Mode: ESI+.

{"id": 1, "ce": 27.5, "precursor_charge": "1+", "prec_mz": 394.3531, "peak_list": [[195.1230,1000,"C8H19O5+ (loss of C13H29N)"],[89.0603,738],[133.0863,646],[66.0774,544],[80.9485,175],[71.0863,148,"C5H11+"],[151.0969,141,"C6H15O4+"],[149.1173,133,"C7H17O3+"],[177.1124,131],[107.0708,119,"C4H11O3+"],[97.0059,115],[149.0237,101],[97.0087,100],[57.0708,87,"C4H9+"]]}
Interpretation: C21H48NO5+; most likely C21H44O5 as [M+NH4]+. No structure assigned. Likely class: Organooxygen compounds. RT 288 s.
Chance of each structure for C21H44O5 [M+NH4]+: 2-[2-[2-(2-tridecoxyethoxy)ethoxy]ethoxy]ethanol, CCCCCCCCCCCCCOCCOCCOCCOCCO (0.13) | 2-[2-[2-(2-tridecan-7-yloxyethoxy)ethoxy]ethoxy]ethanol, CCCCCCC(CCCCCC)OCCOCCOCCOCCO (0.06) | CCCCCCCCCCCC(C)OCCOCCOCCOCCO (in silico) (0.04) | none of these (0.77)

{"id": 2, "ce": 27.5, "precursor_charge": "1+", "prec_mz": 377.2690, "peak_list": [[149.0236,1000,"C8H5O3+"],[65.9101,667],[89.0603,281],[57.0707,203,"C4H9+"],[71.0863,203,"C5H11+"],[133.0864,176],[209.0812,173,"C11H13O4+ (loss of C12H24)"],[191.0705,168,"C11H11O3+ (loss of C12H26O)"],[164.9208,157],[97.0060,142],[195.1232,136],[167.0341,111,"C8H7O4+"],[65.9121,103],[80.9484,94]]}
Interpretation: C23H37O4+; most likely C23H36O4 as [M+H]+. No structure assigned. Likely class: Benzene and substituted derivatives. RT 307 s.
Chance of each structure for C23H36O4 [M+H]+: 2-O-dodecyl 1-O-propyl benzene-1,2-dicarboxylate, CCCCCCCCCCCCOC(=O)c1ccccc1C(=O)OCCC (0.11) | CCCCCCCCCCCCOC(=O)c1ccc(C(=O)OCCC)cc1 (in silico) (0.05) | none of these (0.84)

{"id": 3, "ce": 27.5, "precursor_charge": "1+", "prec_mz": 570.4582, "peak_list": [[133.0862,1000,"C6H13O3+"],[89.0604,850,"C4H9O2+"],[177.1124,294,"C8H17O4+"],[97.0070,289],[149.1176,233,"C7H17O3+"],[364.8813,96],[258.0557,95],[371.2271,93],[328.1775,88],[455.4858,85],[270.0349,84],[307.3543,81],[58.0602,75],[73.8991,72]]}
Interpretation: C29H64NO9+; most likely C29H60O9 as [M+NH4]+. No structure assigned. Likely class: Organooxygen compounds. RT 292 s.
Chance of each structure for C29H60O9 [M+NH4]+: CCCCCCCCCCCCCOCCOCCOCCOCCOCCOCCOCCOCCO (0.47) | CC(C)CCCCCCCCCCOCCOCCOCCOCCOCCOCCOCCOCCO (0.06) | none of these (0.47)

{"id": 4, "ce": 27.5, "precursor_charge": "1+", "prec_mz": 271.1903, "peak_list": [[71.0863,1000,"C5H11+"],[99.0810,957,"C6H11O+ (loss of C9H16O3)"],[117.0914,337,"C6H13O2+ (loss of C9H14O2)"],[271.1908,209,"C15H27O4+ precursor"],[177.1488,50,"C9H21O3+ (loss of C6H6O)"],[159.1382,41,"C9H19O2+ (loss of C6H8O2)"]]}
Interpretation: The ion is C15H27O4+. RT 232 s.

{"id": 5, "ce": 27.5, "precursor_charge": "1+", "prec_mz": 393.2976, "peak_list": [[393.2982,1000,"C22H42NaO4+ precursor"],[281.1728,66,"C14H26NaO4+ (loss of C8H16)"],[149.0236,17],[150.0272,12],[71.0863,8,"C5H11+"],[151.0282,7],[97.0081,6]]}
Interpretation: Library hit: Di(2-ethylhexyl) adipate; C22H42O4; [M+Na]+; C(CC)(CCCC)COC(=O)CCCCC(=O)OCC(CC)CCCC. (Fatty Acyls). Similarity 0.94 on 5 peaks. RT 344 s.

{"id": 6, "ce": 27.5, "precursor_charge": "1+", "prec_mz": 307.1905, "peak_list": [[149.0237,1000,"C8H5O3+ (loss of C10H22O)"],[164.9209,339],[209.0812,184,"C11H13O4+ (loss of C7H14)"],[191.0709,131,"C11H11O3+ (loss of C7H16O)"],[167.0345,91,"C8H7O4+ (loss of C10H20)"],[85.1018,87,"C6H13+"],[71.0863,76,"C5H11+"],[57.0707,75,"C4H9+"],[90.9773,49],[97.0080,44]]}
Interpretation: C18H27O4+; most likely C18H26O4 as [M+H]+. No structure assigned. Likely class: Benzene and substituted derivatives. RT 461 s.

{"id": 7, "ce": 27.5, "precursor_charge": "1+", "prec_mz": 419.3161, "peak_list": [[71.0863,1000,"C5H11+"],[85.1019,542,"C6H13+"],[149.0236,418,"C8H5O3+"],[57.0708,416,"C4H9+"],[209.0811,93,"C11H13O4+"],[191.0703,59,"C11H11O3+"],[167.0342,46,"C8H7O4+"]]}
Interpretation: Formula C26H42O4 ([M+H]+), rings plus double bonds: 6. No structure assigned. RT 376 s.

{"id": 8, "ce": 27.5, "precursor_charge": "1+", "prec_mz": 324.2172, "peak_list": [[149.0236,1000,"C8H5O3+ (loss of C10H25NO)"],[97.0079,244],[101.0602,241,"C5H9O2+"],[57.0707,181,"C4H9+"],[191.0706,130],[80.9484,101],[82.9456,97],[87.0448,94,"C4H7O2+"],[120.0037,84],[115.0758,74,"C6H11O2+"],[209.0812,74,"C11H13O4+ (loss of C7H17N)"],[289.2212,65],[89.0603,60],[137.8724,59]]}
Interpretation: The ion is C18H30NO4+. RT 390 s.
Chance of each structure for C18H26O4 [M+NH4]+: 2-O-heptyl 1-O-propyl benzene-1,2-dicarboxylate, CCCCCCCOC(=O)c1ccccc1C(=O)OCCC (0.11) | 4-O-heptyl 1-O-propyl benzene-1,4-dicarboxylate, CCCCCCCOC(=O)c1ccc(C(=O)OCCC)cc1 (0.05) | CCCOC(=O)c1ccccc1C(=O)OC(C(C)C)C(C)C (0.04) | none of these (0.80)

{"id": 9, "ce": 27.5, "precursor_charge": "1+", "prec_mz": 388.3424, "peak_list": [[129.0550,1000,"C6H9O3+"],[147.0655,814,"C6H11O4+"],[111.0446,295,"C6H7O2+"],[71.0863,229,"C5H11+"],[171.1019,221,"C9H15O3+"],[101.0603,189,"C5H9O2+"],[57.0708,164,"C4H9+"]]}
Interpretation: The ion is C22H46NO4+. Likely class: Fatty Acyls. RT 342 s.

{"id": 10, "ce": 27.5, "precursor_charge": "1+", "prec_mz": 540.4476, "peak_list": [[89.0604,1000],[133.0862,767],[177.1125,178],[149.1175,158,"C7H17O3+"],[97.0074,142],[57.0707,134,"C4H9+"],[85.1018,121,"C6H13+"],[306.8514,100],[327.2004,97],[90.9773,96],[71.0864,90,"C5H11+"],[107.0708,64,"C4H11O3+"],[164.9208,62],[349.7342,56]]}
Interpretation: C28H62NO8+; most likely C28H58O8 as [M+NH4]+. No structure assigned. Likely class: Organooxygen compounds. RT 250 s.
Chance of each structure for C28H58O8 [M+NH4]+: CCCCCCCCCCCCCCOCCOCCOCCOCCOCCOCCOCCO (0.53) | none of these (0.47)

{"id": 11, "ce": 27.5, "precursor_charge": "1+", "prec_mz": 317.3052, "peak_list": [[57.0708,1000,"C4H9+"],[71.0864,948,"C5H11+"],[85.1019,659,"C6H13+"],[59.0500,447,"C3H7O+"],[101.0967,122,"C6H13O+"],[155.0705,117],[164.9210,104],[97.0056,96],[97.0092,91],[154.9695,75],[229.1786,65],[180.8947,60],[69.0707,54,"C5H9+"],[117.0915,49,"C6H13O2+"]]}
Interpretation: C19H41O3+; most likely C19H40O3 as [M+H]+. No structure assigned. Likely class: Organooxygen compounds. RT 309 s.

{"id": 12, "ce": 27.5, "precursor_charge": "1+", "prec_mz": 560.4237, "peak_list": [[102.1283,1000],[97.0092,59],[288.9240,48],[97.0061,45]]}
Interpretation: No annotation. RT 378 s.

{"id": 13, "ce": 27.5, "precursor_charge": "1+", "prec_mz": 425.3053, "peak_list": [[57.0708,1000,"C4H9+"],[313.1803,486,"C20H25O3+ (loss of C8H16)"],[369.2429,321,"C24H33O3+ (loss of C4H8)"],[257.1176,255,"C16H17O3+ (loss of C12H24)"],[149.0964,147,"C10H13O+"],[205.1593,64,"C14H21O+"],[425.3057,42,"C28H41O3+ precursor"]]}
Interpretation: The ion is C28H41O3+. RT 390 s.

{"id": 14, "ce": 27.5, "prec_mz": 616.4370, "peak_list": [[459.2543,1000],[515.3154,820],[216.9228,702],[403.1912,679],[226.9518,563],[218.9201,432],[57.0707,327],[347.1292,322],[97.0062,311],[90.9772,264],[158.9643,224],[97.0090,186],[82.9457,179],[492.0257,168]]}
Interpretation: Not annotated. RT 456 s.

{"id": 15, "ce": 27.5, "precursor_charge": "1+", "prec_mz": 334.3317, "peak_list": [[71.0863,1000,"C5H11+"],[85.1019,628,"C6H13+"],[57.0708,610,"C4H9+"],[80.9485,421],[59.0500,292,"C3H7O+"],[82.9456,230],[99.1173,191,"C7H15+"],[97.0057,182],[164.9205,163],[97.0089,155],[89.0604,135],[90.9772,127],[187.9906,106],[180.8951,92]]}
Interpretation: The ion is C19H44NO3+. Another ion of the same compound would help confirm this. RT 310 s.

{"id": 16, "ce": 27.5, "precursor_charge": "1+", "prec_mz": 350.3269, "peak_list": [[151.0968,1000,"C6H15O4+ (loss of C13H29N)"],[89.0604,829],[65.9420,584],[164.9208,337],[71.0864,244,"C5H11+"],[57.0708,221,"C4H9+"],[85.1019,215,"C6H13+"],[133.0862,162],[107.0708,107,"C4H11O3+"],[97.0059,102],[80.9485,98],[90.9774,90],[59.0500,86,"C3H7O+"],[222.8794,86]]}
Interpretation: C19H44NO4+; most likely C19H40O4 as [M+NH4]+. No structure assigned. Likely class: Organooxygen compounds. RT 213 s.
Chance of each structure for C19H40O4 [M+NH4]+: 2-[2-(2-tridecoxyethoxy)ethoxy]ethanol, CCCCCCCCCCCCCOCCOCCOCCO (0.49) | 2-[2-(2-tridecan-2-yloxyethoxy)ethoxy]ethanol, CCCCCCCCCCCC(C)OCCOCCOCCO (0.05) | none of these (0.46)

{"id": 17, "ce": 27.5, "precursor_charge": "1+", "prec_mz": 380.2800, "peak_list": [[149.0237,1000,"C8H5O3+"],[89.0604,772],[195.1230,731],[133.0863,540],[107.9673,458],[80.9485,448],[90.9773,312],[57.0708,295,"C4H9+"],[209.0816,251,"C11H13O4+ (loss of C11H25N)"],[97.0090,236],[97.0060,233],[102.1284,205],[164.9210,204],[251.0470,202]]}
Interpretation: The ion is C22H38NO4+. Likely class: Benzene and substituted derivatives. RT 218 s.

{"id": 18, "ce": 27.5, "precursor_charge": "1+", "prec_mz": 795.5231, "peak_list": [[409.2568,1000,"C21H38NaO6+"],[271.1908,437,"C15H27O4+"],[293.1728,352,"C15H26NaO4+"],[99.0810,80,"C6H11O+"]]}
Interpretation: The ion is C42H76NaO12+. Likely class: Glycerolipids. RT 234 s.

{"id": 19, "ce": 27.5, "precursor_charge": "1+", "prec_mz": 422.3268, "peak_list": [[149.0236,1000,"C8H5O3+"],[71.0863,367,"C5H11+"],[167.0343,359,"C8H7O4+"],[209.0811,211,"C11H13O4+"],[191.0710,191,"C11H11O3+"],[90.9773,183],[82.9456,151],[57.0708,142,"C4H9+"],[306.8521,112],[97.0083,89],[218.9205,86],[158.9645,84],[80.9486,79],[226.9518,56]]}
Interpretation: C25H44NO4+; most likely C25H40O4 as [M+NH4]+. No structure assigned. Likely class: Benzene and substituted derivatives. RT 339 s.
Chance of each structure for C25H40O4 [M+NH4]+: 1-O-propyl 4-O-tetradecyl benzene-1,4-dicarboxylate, CCCCCCCCCCCCCCOC(=O)c1ccc(C(=O)OCCC)cc1 (0.19) | none of these (0.81)

{"id": 20, "ce": 27.5, "precursor_charge": "1+", "prec_mz": 301.1414, "peak_list": [[121.0288,1000,"C7H5O2+ (loss of C9H17NaO2)"],[177.0914,939,"C11H13O2+ (loss of C5H9NaO2)"],[164.9208,904],[57.0708,286,"C4H9+"],[125.0965,248,"C8H13O+ (loss of C8H9NaO3)"],[66.0013,239],[245.1176,213,"C15H17O3+ (loss of CH5NaO)"],[301.1415,199,"C16H22NaO4+ precursor"],[232.9085,77],[97.0064,61],[109.1017,45,"C8H13+ (loss of C8H9NaO4)"],[180.8946,45],[107.0859,40,"C8H11+ (loss of C8H11NaO4)"]]}
Interpretation: C16H22NaO4+; most likely C16H22O4 as [M+Na]+. No structure assigned. Likely class: Benzene and substituted derivatives. Another ion of the same compound would help confirm this. RT 240 s.

{"id": 21, "ce": 27.5, "precursor_charge": "1+", "prec_mz": 270.2791, "peak_list": [[270.2796,1000,"C17H36NO+ precursor"],[158.1543,292,"C9H20NO+ (loss of C8H16)"],[71.0863,206,"C5H11+ (loss of C12H25NO)"],[57.0707,99,"C4H9+"],[99.0810,84,"C6H11O+ (loss of C11H25N)"],[97.0074,46],[117.0914,24],[135.0038,19],[218.2121,17],[82.9455,15],[75.0621,14]]}
Interpretation: C17H36NO+; most likely C17H35NO as [M+H]+. No structure assigned. RT 236 s.
Chance of each structure for C17H35NO [M+H]+: N,N-bis(2-ethylhexyl)formamide, CCCCC(CC)CN(C=O)CC(CC)CCCC (0.28) | N,N-dioctylformamide, CCCCCCCCN(C=O)CCCCCCCC (0.06) | N-octylnonanamide, CCCCCCCCNC(=O)CCCCCCCC (0.04) | none of these (0.62)

{"id": 22, "ce": 27.5, "precursor_charge": "1+", "prec_mz": 367.2268, "peak_list": [[367.2273,1000,"C24H31O3+ precursor"],[57.0708,257,"C4H9+"],[349.2175,222,"C24H29O2+ (loss of H2O)"],[237.0921,216,"C16H13O2+ (loss of C8H18O)"],[97.0084,183],[293.1545,150,"C20H21O2+ (loss of C4H10O)"],[255.1024,71,"C16H15O3+ (loss of C8H16)"],[180.8957,69],[283.1699,69,"C19H23O2+ (loss of C5H8O)"],[164.9207,67],[137.1327,46,"C10H17+"],[228.1203,45],[161.9470,42],[180.1543,38]]}
Interpretation: The ion is C24H31O3+. RT 431 s.

{"id": 23, "ce": 27.5, "precursor_charge": "1+", "prec_mz": 450.3371, "peak_list": [[320.2014,1000,"C22H26NO+ (loss of C8H18O)"],[292.2064,562,"C21H26N+ (loss of C9H18O2)"],[432.3268,326,"C30H42NO+ (loss of H2O)"],[57.0708,306,"C4H9+"],[404.3320,180,"C29H42N+ (loss of CH2O2)"],[450.3375,148,"C30H44NO2+ precursor"],[338.2121,129,"C22H28NO2+ (loss of C8H16)"],[310.2172,75,"C21H28NO+ (loss of C9H16O)"],[97.0079,51],[71.0863,46,"C5H11+"],[60.0816,40,"C3H10N+"]]}
Interpretation: Formula C30H43NO2 ([M+H]+), rings plus double bonds: 10. No structure assigned. RT 391 s.

{"id": 24, "ce": 27.5, "precursor_charge": "1+", "prec_mz": 350.3266, "peak_list": [[151.0968,1000,"C6H15O4+ (loss of C13H29N)"],[89.0604,754],[65.9737,340],[164.9208,242],[85.1018,150,"C6H13+"],[107.0706,144,"C4H11O3+"],[57.0707,132,"C4H9+"],[71.0862,128,"C5H11+"],[65.9718,122],[133.0861,115],[149.1176,106,"C7H17O3+"],[90.9771,104],[80.9485,71],[97.0061,68]]}
Interpretation: C19H44NO4+; most likely C19H40O4 as [M+NH4]+. No structure assigned. Likely class: Organooxygen compounds. RT 235 s.
Chance of each structure for C19H40O4 [M+NH4]+: 2-[2-(2-tridecoxyethoxy)ethoxy]ethanol, CCCCCCCCCCCCCOCCOCCOCCO (0.49) | 2-[2-(2-tridecan-2-yloxyethoxy)ethoxy]ethanol, CCCCCCCCCCCC(C)OCCOCCOCCO (0.05) | none of these (0.46)

{"id": 25, "ce": 27.5, "precursor_charge": "1+", "prec_mz": 303.2895, "peak_list": [[89.0603,1000],[57.0707,970,"C4H9+"],[107.0708,966,"C4H11O3+ (loss of C14H28)"],[71.0863,921,"C5H11+"],[85.1019,687,"C6H13+"],[97.0076,327],[90.9772,214],[164.9205,201],[167.1281,182],[166.9164,167],[87.0810,154,"C5H11O+"],[73.0292,130,"C3H5O2+"],[128.9537,130],[149.1175,125,"C7H17O3+ (loss of C11H22)"]]}
Interpretation: C18H39O3+; most likely C18H38O3 as [M+H]+. No structure assigned. Likely class: Organooxygen compounds. RT 283 s.
Chance of each structure for C18H38O3 [M+H]+: 2-(2-tetradecoxyethoxy)ethanol, CCCCCCCCCCCCCCOCCOCCO (0.49) | none of these (0.51)

{"id": 26, "ce": 27.5, "precursor_charge": "1+", "prec_mz": 763.6060, "peak_list": [[393.2982,1000,"C22H42NaO4+"]]}
Interpretation: The ion is C44H84NaO8+. Likely class: Fatty Acyls. RT 342 s.

{"id": 27, "ce": 27.5, "precursor_charge": "1+", "prec_mz": 374.2692, "peak_list": [[301.1804,1000,"C19H25O3+ (loss of C4H11N)"],[245.1177,886,"C15H17O3+ (loss of C8H19N)"],[177.0914,451,"C11H13O2+ (loss of C12H23NO)"],[121.0289,272,"C7H5O2+"],[57.0707,187,"C4H9+"],[361.2375,123],[65.9215,105],[305.1754,61],[357.2433,43,"C23H33O3+ (loss of NH3)"],[97.0080,42]]}
Interpretation: C23H36NO3+; most likely C23H32O3 as [M+NH4]+. No structure assigned. RT 239 s.

{"id": 28, "ce": 27.5, "precursor_charge": "1+", "prec_mz": 461.3632, "peak_list": [[85.1019,1000,"C6H13+"],[71.0863,929,"C5H11+"],[57.0708,780,"C4H9+"],[149.0236,458,"C8H5O3+"],[99.1174,119,"C7H15+"],[209.0811,91,"C11H13O4+"],[191.0707,73,"C11H11O3+"],[167.0342,52,"C8H7O4+"]]}
Interpretation: The ion is C29H49O4+. Likely class: Benzene and substituted derivatives. RT 467 s.

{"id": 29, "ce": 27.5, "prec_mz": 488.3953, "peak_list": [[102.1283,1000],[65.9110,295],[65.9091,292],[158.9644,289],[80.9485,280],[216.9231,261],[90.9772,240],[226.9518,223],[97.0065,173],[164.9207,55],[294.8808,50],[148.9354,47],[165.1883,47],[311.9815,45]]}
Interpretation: No confident match or formula. RT 237 s.

{"id": 30, "ce": 27.5, "precursor_charge": "1+", "prec_mz": 384.2536, "peak_list": [[349.2166,1000,"C24H29O2+ (loss of H2O + NH3)"],[367.2274,885,"C24H31O3+ (loss of NH3)"],[66.0430,409],[57.0708,312,"C4H9+"],[102.0919,285],[293.1541,245],[255.1021,150,"C16H15O3+ (loss of C8H19N)"],[97.0068,133],[311.1646,130,"C20H23O3+ (loss of C4H11N)"],[80.9485,119],[237.0916,93],[303.3049,63],[269.1544,56,"C18H21O2+ (loss of C6H13NO)"],[66.0412,53]]}
Interpretation: The ion is C24H34NO3+. RT 248 s.

{"id": 31, "ce": 27.5, "precursor_charge": "1+", "prec_mz": 526.4319, "peak_list": [[89.0604,1000],[133.0862,864],[177.1126,230],[149.1176,224,"C7H17O3+"],[97.0075,171],[327.2014,123],[102.1284,115],[107.0707,108,"C4H11O3+"],[128.9542,93],[80.9486,79],[206.8938,78],[502.9083,60],[216.9235,59],[85.1018,57,"C6H13+"]]}
Interpretation: C27H60NO8+; most likely C27H56O8 as [M+NH4]+. No structure assigned. Likely class: Organooxygen compounds. RT 275 s.
Chance of each structure for C27H56O8 [M+NH4]+: CCCCCCCCCCCCCOCCOCCOCCOCCOCCOCCOCCO (0.27) | CC(C)CCCCCCCCCCOCCOCCOCCOCCOCCOCCOCCO (0.07) | CCCCCCCCCCCC(C)OCCOCCOCCOCCOCCOCCOCCO (in silico) (0.04) | none of these (0.62)

{"id": 32, "ce": 27.5, "precursor_charge": "1+", "prec_mz": 442.3316, "peak_list": [[57.0708,1000,"C4H9+"],[313.1803,773,"C20H25O3+ (loss of C8H19N)"],[369.2432,548,"C24H33O3+ (loss of C4H11N)"],[257.1176,303,"C16H17O3+ (loss of C12H27N)"],[425.3053,181,"C28H41O3+ (loss of NH3)"],[149.0963,156,"C10H13O+"],[97.0070,112],[306.8518,79],[205.1592,72,"C14H21O+"],[90.9772,71],[59.0500,60,"C3H7O+"],[164.9211,52],[163.0757,50,"C10H11O2+"],[233.1544,44,"C15H21O2+"]]}
Interpretation: The ion is C28H44NO3+. RT 347 s.

{"id": 33, "ce": 27.5, "precursor_charge": "1+", "prec_mz": 367.2270, "peak_list": [[349.2167,1000,"C24H29O2+ (loss of H2O)"],[367.2274,730,"C24H31O3+ precursor"],[57.0708,691,"C4H9+"],[293.1540,391,"C20H21O2+ (loss of C4H10O)"],[237.0914,337,"C16H13O2+ (loss of C8H18O)"],[255.1020,188,"C16H15O3+ (loss of C8H16)"],[311.1645,128,"C20H23O3+ (loss of C4H8)"],[339.2327,47,"C23H31O2+ (loss of CO)"],[283.1694,46,"C19H23O2+ (loss of C5H8O)"]]}
Interpretation: The ion is C24H31O3+. RT 247 s.

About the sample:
Species: Homo sapiens
Acquired on: Thermo Q Exactive Orbitrap
Preparation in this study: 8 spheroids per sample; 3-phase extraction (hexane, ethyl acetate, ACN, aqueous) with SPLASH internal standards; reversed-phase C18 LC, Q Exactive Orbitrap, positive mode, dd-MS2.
Extract: hexane phase
Time: day 12
Method: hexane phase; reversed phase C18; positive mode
Treatment: adipogenic differentiation cocktail
Strain: TERT-hWA
Material: Adipocyte spheroids
Title: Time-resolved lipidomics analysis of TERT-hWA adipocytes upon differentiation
